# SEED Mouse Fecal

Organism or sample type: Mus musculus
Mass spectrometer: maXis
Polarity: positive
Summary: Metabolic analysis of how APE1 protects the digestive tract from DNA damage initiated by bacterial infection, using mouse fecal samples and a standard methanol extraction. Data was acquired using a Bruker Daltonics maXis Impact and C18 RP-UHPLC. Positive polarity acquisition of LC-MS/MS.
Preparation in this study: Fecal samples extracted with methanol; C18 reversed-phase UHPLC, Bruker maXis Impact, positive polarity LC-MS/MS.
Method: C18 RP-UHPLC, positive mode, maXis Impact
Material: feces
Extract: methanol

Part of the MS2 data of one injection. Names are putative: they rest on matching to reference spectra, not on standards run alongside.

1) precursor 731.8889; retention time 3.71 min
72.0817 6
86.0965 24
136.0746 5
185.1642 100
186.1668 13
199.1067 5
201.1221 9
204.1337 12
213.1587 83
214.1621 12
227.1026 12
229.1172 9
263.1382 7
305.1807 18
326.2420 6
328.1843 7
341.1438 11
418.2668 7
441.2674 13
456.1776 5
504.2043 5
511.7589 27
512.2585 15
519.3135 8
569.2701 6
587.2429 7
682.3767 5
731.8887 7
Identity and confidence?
Unassigned.

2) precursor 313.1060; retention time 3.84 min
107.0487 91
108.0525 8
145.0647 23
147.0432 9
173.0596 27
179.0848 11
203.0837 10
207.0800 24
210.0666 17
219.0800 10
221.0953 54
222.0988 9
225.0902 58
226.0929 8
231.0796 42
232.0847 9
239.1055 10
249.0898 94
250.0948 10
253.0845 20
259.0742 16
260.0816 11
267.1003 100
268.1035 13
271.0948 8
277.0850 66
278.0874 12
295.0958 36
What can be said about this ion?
C18H17O5+; most likely C18H16O5 as [M+H]+. No structure assigned. Estimated probability 0.92.
Peak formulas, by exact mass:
107.0487: C7H7O+
145.0647: C10H9O+
147.0432: C9H7O2+
173.0596: C11H9O2+
179.0848: C14H11+
207.0800: C15H11O+
210.0666: C14H10O2+•
219.0800: C16H11O+
221.0953: C16H13O+
225.0902: C15H13O2+
231.0796: C17H11O+
239.1055: C16H15O2+
249.0898: C17H13O2+
259.0742: C18H11O2+
267.1003: C17H15O3+
277.0850: C18H13O3+
295.0958: C18H15O4+

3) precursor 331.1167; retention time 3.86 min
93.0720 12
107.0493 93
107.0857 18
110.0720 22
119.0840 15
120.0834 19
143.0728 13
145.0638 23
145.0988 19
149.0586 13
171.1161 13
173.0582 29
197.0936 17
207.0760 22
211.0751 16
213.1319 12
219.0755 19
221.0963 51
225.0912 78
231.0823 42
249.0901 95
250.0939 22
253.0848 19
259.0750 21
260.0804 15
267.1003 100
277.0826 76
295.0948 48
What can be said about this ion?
C18H19O6+; most likely C18H18O6 as [M+H]+. No structure assigned. Estimated probability 0.94.
Peak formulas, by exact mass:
107.0493: C7H7O+
107.0857: C8H11+
145.0638: C10H9O+
171.1161: C13H15+
211.0751: C14H11O2+
221.0963: C16H13O+
225.0912: C15H13O2+
249.0901: C17H13O2+
253.0848: C16H13O3+
259.0750: C18H11O2+
267.1003: C17H15O3+

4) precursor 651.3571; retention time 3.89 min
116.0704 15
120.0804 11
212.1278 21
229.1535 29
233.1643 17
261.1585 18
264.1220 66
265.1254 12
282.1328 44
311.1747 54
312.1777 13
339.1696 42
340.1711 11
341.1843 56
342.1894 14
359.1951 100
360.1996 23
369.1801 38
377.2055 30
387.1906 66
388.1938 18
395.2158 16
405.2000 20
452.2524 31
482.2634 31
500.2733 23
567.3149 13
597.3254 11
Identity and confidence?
C32H51N4O10+; most likely C32H50N4O10 as [M+H]+. No structure assigned. Estimated probability 0.94.
Peak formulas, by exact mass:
116.0704: C5H10NO2+
120.0804: C8H10N+
212.1278: C11H18NO3+
229.1535: C11H21N2O3+
233.1643: C14H21N2O+
261.1585: C15H21N2O2+
264.1220: C14H18NO4+
282.1328: C14H20NO5+
311.1747: C19H23N2O2+
339.1696: C20H23N2O3+
341.1843: C20H25N2O3+
359.1951: C20H27N2O4+
369.1801: C21H25N2O4+
377.2055: C20H29N2O5+
387.1906: C21H27N2O5+
395.2158: C20H31N2O6+
452.2524: C23H36N2O7+•
482.2634: C24H38N2O8+•
Possible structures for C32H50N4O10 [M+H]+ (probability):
CC(C)CC(NC(=O)C(Cc1ccccc1)NCC(=O)C(O)C(O)C(O)CO)C(=O)NC(CC(C)C)C(=O)N1CCCC1C(=O)O (in silico): 0.18
other: 0.82

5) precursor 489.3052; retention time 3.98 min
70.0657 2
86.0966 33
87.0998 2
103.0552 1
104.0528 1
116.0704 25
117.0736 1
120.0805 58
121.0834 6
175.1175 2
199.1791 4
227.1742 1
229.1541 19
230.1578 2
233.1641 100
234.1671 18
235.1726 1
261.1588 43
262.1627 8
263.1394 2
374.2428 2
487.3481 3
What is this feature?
C26H41N4O5+; most likely C26H40N4O5 as [M+H]+. No structure assigned. Estimated probability 1.00.
Peak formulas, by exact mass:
86.0966: C5H12N+
116.0704: C5H10NO2+
120.0805: C8H10N+
229.1541: C11H21N2O3+
233.1641: C14H21N2O+
261.1588: C15H21N2O2+

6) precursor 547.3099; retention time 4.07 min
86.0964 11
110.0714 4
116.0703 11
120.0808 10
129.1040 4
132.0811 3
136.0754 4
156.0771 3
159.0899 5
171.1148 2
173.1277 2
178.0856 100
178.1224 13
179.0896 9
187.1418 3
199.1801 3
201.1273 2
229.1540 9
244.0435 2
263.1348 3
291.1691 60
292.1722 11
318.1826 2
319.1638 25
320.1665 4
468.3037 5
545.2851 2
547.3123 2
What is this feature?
C28H43N4O7+; most likely C28H42N4O7 as [M+H]+. No structure assigned. Estimated probability 0.91.
Peak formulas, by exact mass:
86.0964: C5H12N+
110.0714: C5H8N3+
116.0703: C5H10NO2+
120.0808: C8H10N+
178.0856: C10H12NO2+
178.1224: C11H16NO+
229.1540: C11H21N2O3+
291.1691: C16H23N2O3+
319.1638: C17H23N2O4+
547.3123: precursor

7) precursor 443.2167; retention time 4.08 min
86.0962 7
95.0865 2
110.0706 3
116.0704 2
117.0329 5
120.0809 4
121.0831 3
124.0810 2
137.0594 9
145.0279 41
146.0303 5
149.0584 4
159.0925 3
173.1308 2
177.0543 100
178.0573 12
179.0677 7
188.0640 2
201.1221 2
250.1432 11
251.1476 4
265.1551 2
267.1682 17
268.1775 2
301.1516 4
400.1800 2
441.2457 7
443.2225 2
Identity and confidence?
Ion formula C24H31N2O6+; adduct and structure open. Estimated probability 0.95.
Peak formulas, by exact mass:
86.0962: C5H12N+
117.0329: C8H5O+
137.0594: C8H9O2+
145.0279: C9H5O2+
177.0543: C10H9O3+
250.1432: C14H20NO3+
443.2225: precursor

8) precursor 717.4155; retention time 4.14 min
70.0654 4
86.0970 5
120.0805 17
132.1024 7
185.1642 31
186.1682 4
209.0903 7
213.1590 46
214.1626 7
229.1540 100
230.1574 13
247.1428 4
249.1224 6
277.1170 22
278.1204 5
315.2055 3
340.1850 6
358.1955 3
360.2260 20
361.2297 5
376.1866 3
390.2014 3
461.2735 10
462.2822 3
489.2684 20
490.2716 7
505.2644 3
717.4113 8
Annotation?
C36H57N6O9+; most likely C36H56N6O9 as [M+H]+. No structure assigned. Estimated probability 0.99.
Peak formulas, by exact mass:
86.0970: C5H12N+
120.0805: C8H10N+
132.1024: C6H14NO2+
185.1642: C10H21N2O+
213.1590: C11H21N2O2+
229.1540: C11H21N2O3+
249.1224: C13H17N2O3+
717.4113: precursor

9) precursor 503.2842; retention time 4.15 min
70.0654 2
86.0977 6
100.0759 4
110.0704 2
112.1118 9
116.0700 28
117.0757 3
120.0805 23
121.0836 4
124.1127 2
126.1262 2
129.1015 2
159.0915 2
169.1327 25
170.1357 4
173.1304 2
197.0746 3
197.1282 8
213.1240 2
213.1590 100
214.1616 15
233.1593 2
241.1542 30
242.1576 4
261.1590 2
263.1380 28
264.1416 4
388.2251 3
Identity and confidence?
Ion formula C26H39N4O6+; adduct and structure open. Estimated probability 0.96.
Peak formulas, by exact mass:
112.1118: C7H14N+
116.0700: C5H10NO2+
120.0805: C8H10N+
169.1327: C9H17N2O+
197.1282: C10H17N2O2+
213.1590: C11H21N2O2+
241.1542: C12H21N2O3+
263.1380: C14H19N2O3+

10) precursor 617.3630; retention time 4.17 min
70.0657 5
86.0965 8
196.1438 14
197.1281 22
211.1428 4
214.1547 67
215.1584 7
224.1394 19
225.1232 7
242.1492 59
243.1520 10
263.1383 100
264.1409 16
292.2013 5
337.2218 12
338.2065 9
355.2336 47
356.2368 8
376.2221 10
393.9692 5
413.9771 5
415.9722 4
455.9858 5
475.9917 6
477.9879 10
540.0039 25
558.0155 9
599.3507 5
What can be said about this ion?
C31H49N6O7+; most likely C31H48N6O7 as [M+H]+. No structure assigned. Class: Polypeptides. Estimated probability 0.98.
Peak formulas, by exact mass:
70.0657: C4H8N+
86.0965: C5H12N+
196.1438: C10H18N3O+
197.1281: C10H17N2O2+
214.1547: C10H20N3O2+
224.1394: C11H18N3O2+
225.1232: C11H17N2O3+
242.1492: C11H20N3O3+
263.1383: C14H19N2O3+
292.2013: C16H26N3O2+
338.2065: C17H28N3O4+
355.2336: C17H31N4O4+
376.2221: C20H30N3O4+

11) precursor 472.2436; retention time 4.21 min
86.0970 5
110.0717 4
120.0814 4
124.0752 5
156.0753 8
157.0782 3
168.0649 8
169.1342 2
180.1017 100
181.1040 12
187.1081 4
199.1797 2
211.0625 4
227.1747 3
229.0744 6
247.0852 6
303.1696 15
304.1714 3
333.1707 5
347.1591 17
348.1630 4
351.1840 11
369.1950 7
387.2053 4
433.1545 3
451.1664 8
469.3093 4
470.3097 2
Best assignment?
Not annotated.

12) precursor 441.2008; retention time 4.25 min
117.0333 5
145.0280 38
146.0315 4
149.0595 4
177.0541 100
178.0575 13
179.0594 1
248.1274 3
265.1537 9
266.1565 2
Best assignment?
C24H28N2O6, [M+H]+: Diferuloyl putrescine or an isomer (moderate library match). N(CCCCNC(=O)C=Cc1ccc(O)c(OC)c1)C(=O)C=Cc1ccc(O)c(OC)c1. Compound class: Phenols.
Peak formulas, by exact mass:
117.0333: C8H5O+
145.0280: C9H5O2+
149.0595: C9H9O2+
177.0541: C10H9O3+
248.1274: C14H18NO3+
265.1537: C14H21N2O3+

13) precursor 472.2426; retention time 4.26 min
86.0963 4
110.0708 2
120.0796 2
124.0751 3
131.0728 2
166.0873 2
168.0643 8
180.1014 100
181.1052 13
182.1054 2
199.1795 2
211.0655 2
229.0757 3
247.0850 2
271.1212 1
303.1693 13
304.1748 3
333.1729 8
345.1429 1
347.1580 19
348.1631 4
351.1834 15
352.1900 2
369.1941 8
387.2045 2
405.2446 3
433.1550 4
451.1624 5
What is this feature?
No confident match or formula.

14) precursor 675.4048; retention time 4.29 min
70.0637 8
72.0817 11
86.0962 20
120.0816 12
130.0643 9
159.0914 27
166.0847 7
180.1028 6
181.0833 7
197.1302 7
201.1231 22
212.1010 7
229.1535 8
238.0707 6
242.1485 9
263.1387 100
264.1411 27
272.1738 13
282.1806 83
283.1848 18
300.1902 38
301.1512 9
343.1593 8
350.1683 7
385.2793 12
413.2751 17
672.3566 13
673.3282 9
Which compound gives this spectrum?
C34H55N6O8+; most likely C34H54N6O8 as [M+H]+. No structure assigned. Estimated probability 0.95.
Peak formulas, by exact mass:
72.0817: C4H10N+
86.0962: C5H12N+
120.0816: C8H10N+
130.0643: C9H8N+
159.0914: C10H11N2+
180.1028: C10H14NO2+
181.0833: C6H9N6O+
201.1231: C9H17N2O3+
238.0707: C11H12NO5+
263.1387: C14H19N2O3+
282.1806: C14H24N3O3+
301.1512: C12H21N4O5+
385.2793: C19H37N4O4+
413.2751: C20H37N4O5+

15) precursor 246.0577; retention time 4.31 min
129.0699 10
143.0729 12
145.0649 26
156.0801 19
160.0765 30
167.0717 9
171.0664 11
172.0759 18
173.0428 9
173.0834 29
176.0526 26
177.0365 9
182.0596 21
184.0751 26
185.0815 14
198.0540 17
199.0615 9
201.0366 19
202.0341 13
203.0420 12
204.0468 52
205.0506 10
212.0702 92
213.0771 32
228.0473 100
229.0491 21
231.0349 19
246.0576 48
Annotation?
C13H12NO2S+; most likely C13H11NO2S as [M+H]+. No structure assigned. Estimated probability 0.98.
Peak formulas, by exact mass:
129.0699: C10H9+
143.0729: C10H9N+•
145.0649: C10H9O+
156.0801: C11H10N+
160.0765: C10H10NO+
172.0759: C11H10NO+
173.0428: C11H9S+
173.0834: C11H11NO+•
176.0526: C10H10NS+
177.0365: C10H9OS+
182.0596: C12H8NO+
184.0751: C12H10NO+
198.0540: C12H8NO2+
201.0366: C12H9OS+
204.0468: C11H10NOS+
212.0702: C13H10NO2+
228.0473: C13H10NOS+
231.0349: C12H9NO2S+•
246.0576: precursor

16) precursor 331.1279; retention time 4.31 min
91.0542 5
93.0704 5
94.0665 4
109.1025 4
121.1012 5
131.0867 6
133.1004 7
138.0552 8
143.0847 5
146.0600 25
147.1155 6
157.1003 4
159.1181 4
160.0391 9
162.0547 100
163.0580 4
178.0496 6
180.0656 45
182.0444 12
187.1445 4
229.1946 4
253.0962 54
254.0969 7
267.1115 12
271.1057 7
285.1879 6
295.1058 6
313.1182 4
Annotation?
Best formula C17H18N2O5 as [M+H]+; not identified further.
Peak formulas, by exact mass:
91.0542: C7H7+
93.0704: C7H9+
121.1012: C9H13+
133.1004: C10H13+
138.0552: C7H8NO2+
143.0847: C11H11+
146.0600: C9H8NO+
160.0391: C9H6NO2+
162.0547: C9H8NO2+
178.0496: C9H8NO3+
180.0656: C9H10NO3+
182.0444: C8H8NO4+
253.0962: C15H13N2O2+
267.1115: C16H15N2O2+

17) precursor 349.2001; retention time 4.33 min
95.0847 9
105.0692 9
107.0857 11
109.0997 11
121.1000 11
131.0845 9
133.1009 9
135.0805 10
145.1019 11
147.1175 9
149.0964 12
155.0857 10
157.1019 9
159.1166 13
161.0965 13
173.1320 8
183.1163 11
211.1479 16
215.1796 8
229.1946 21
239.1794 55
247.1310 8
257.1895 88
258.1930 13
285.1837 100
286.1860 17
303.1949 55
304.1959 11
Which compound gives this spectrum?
C20H29O5+; most likely C20H28O5 as [M+H]+. No structure assigned. Estimated probability 0.93.
Peak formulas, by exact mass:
95.0847: C7H11+
105.0692: C8H9+
107.0857: C8H11+
131.0845: C10H11+
133.1009: C10H13+
135.0805: C9H11O+
145.1019: C11H13+
147.1175: C11H15+
149.0964: C10H13O+
155.0857: C12H11+
157.1019: C12H13+
159.1166: C12H15+
161.0965: C11H13O+
173.1320: C13H17+
183.1163: C14H15+
211.1479: C16H19+
215.1796: C16H23+
229.1946: C17H25+
239.1794: C18H23+
257.1895: C18H25O+
285.1837: C19H25O2+
303.1949: C19H27O3+
Possible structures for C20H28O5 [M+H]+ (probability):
Gibberellin A53, C=C1CC23CC1(O)CCC2C1(C)CCCC(C)(C(=O)O)C1C3C(=O)O: 0.15
C=C1CC23CC1CCC2C1(CO)CCCC(C)(C(=O)O)C1C3C(=O)O: 0.13
Gibberellin A14, C=C1CC23CC1CCC2C1(C)CCC(O)C(C)(C(=O)O)C1C3C(=O)O: 0.08
C=C1CC23CC1CCC2C1(C)CCCC(C)(C(=O)O)C1(O)C3C(=O)O: 0.04
other: 0.60

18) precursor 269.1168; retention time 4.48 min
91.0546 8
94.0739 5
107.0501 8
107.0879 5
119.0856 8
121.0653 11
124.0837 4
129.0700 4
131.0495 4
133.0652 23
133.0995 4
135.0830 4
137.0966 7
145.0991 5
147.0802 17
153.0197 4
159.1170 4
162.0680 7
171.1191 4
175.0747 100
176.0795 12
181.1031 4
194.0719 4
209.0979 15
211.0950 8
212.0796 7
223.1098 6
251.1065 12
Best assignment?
Ion formula C17H17O3+; adduct and structure open. Estimated probability 1.00.
Peak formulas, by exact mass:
91.0546: C7H7+
119.0856: C9H11+
121.0653: C8H9O+
129.0700: C10H9+
131.0495: C9H7O+
133.0652: C9H9O+
137.0966: C9H13O+
147.0802: C10H11O+
175.0747: C11H11O2+
251.1065: C17H15O2+

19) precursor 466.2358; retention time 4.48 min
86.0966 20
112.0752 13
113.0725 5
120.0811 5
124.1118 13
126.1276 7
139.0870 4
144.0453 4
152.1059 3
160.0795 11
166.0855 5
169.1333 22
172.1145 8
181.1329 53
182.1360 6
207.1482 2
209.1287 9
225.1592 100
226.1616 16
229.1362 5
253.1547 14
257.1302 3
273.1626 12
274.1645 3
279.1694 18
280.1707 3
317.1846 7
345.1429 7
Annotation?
C23H36N3O5S+; most likely C23H35N3O5S as [M+H]+. No structure assigned. Estimated probability 0.91.
Peak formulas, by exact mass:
86.0966: C5H12N+
112.0752: C6H10NO+
120.0811: C8H10N+
124.1118: C8H14N+
126.1276: C8H16N+
139.0870: C7H11N2O+
160.0795: C7H14NOS+
166.0855: C9H12NO2+
169.1333: C9H17N2O+
172.1145: C9H18NS+
181.1329: C10H17N2O+
209.1287: C11H17N2O2+
225.1592: C12H21N2O2+
229.1362: C11H21N2OS+
253.1547: C13H21N2O3+
279.1694: C15H23N2O3+
317.1846: C18H25N2O3+
345.1429: C18H21N2O5+

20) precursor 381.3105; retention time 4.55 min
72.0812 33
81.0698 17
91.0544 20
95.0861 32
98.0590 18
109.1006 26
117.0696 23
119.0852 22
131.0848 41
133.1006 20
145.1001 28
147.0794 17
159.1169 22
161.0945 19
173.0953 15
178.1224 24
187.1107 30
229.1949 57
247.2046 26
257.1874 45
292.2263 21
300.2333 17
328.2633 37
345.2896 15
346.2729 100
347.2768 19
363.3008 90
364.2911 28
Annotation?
Tentative composition C22H41N2O3+. Estimated probability 0.69.
Peak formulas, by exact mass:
72.0812: C4H10N+
81.0698: C6H9+
91.0544: C7H7+
95.0861: C7H11+
98.0590: C5H8NO+
109.1006: C8H13+
117.0696: C9H9+
119.0852: C9H11+
131.0848: C10H11+
133.1006: C10H13+
145.1001: C11H13+
147.0794: C10H11O+
159.1169: C12H15+
173.0953: C12H13O+
178.1224: C11H16NO+
187.1107: C13H15O+
247.2046: C17H27O+
292.2263: C18H30NO2+
300.2333: C20H30NO+
328.2633: C22H34NO+
345.2896: C22H37N2O+
346.2729: C22H36NO2+
363.3008: C22H39N2O2+

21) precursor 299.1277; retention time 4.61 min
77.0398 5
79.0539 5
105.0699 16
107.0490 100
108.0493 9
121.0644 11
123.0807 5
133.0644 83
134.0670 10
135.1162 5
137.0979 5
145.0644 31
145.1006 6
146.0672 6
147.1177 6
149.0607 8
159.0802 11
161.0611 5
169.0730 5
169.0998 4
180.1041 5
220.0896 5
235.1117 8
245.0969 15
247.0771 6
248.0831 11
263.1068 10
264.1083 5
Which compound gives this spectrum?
Level 3: C18H18O4 | [M+H]+ | Enterolactone or isomer | O=C1OCC(Cc2cccc(O)c2)C1Cc1cccc(O)c1.
Peak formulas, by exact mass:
105.0699: C8H9+
107.0490: C7H7O+
121.0644: C8H9O+
133.0644: C9H9O+
145.0644: C10H9O+
159.0802: C11H11O+
235.1117: C17H15O+
245.0969: C18H13O+
248.0831: C17H12O2+•
263.1068: C18H15O2+

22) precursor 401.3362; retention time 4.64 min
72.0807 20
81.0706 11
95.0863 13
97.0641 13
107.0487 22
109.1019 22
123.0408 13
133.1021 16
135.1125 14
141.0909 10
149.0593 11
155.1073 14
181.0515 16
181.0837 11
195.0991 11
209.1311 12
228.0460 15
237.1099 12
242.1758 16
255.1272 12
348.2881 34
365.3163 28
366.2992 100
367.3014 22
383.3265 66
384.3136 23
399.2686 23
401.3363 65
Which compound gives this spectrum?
C22H45N2O4+; most likely C22H44N2O4 as [M+H]+. No structure assigned. Estimated probability 0.92.
Peak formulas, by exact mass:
72.0807: C4H10N+
81.0706: C6H9+
95.0863: C7H11+
97.0641: C6H9O+
107.0487: C7H7O+
109.1019: C8H13+
123.0408: C2H7N2O4+
135.1125: C5H15N2O2+
141.0909: C8H13O2+
149.0593: C9H9O2+
155.1073: C9H15O2+
242.1758: C13H24NO3+
348.2881: C22H38NO2+
365.3163: C22H41N2O2+
366.2992: C22H40NO3+
383.3265: C22H43N2O3+
401.3363: precursor
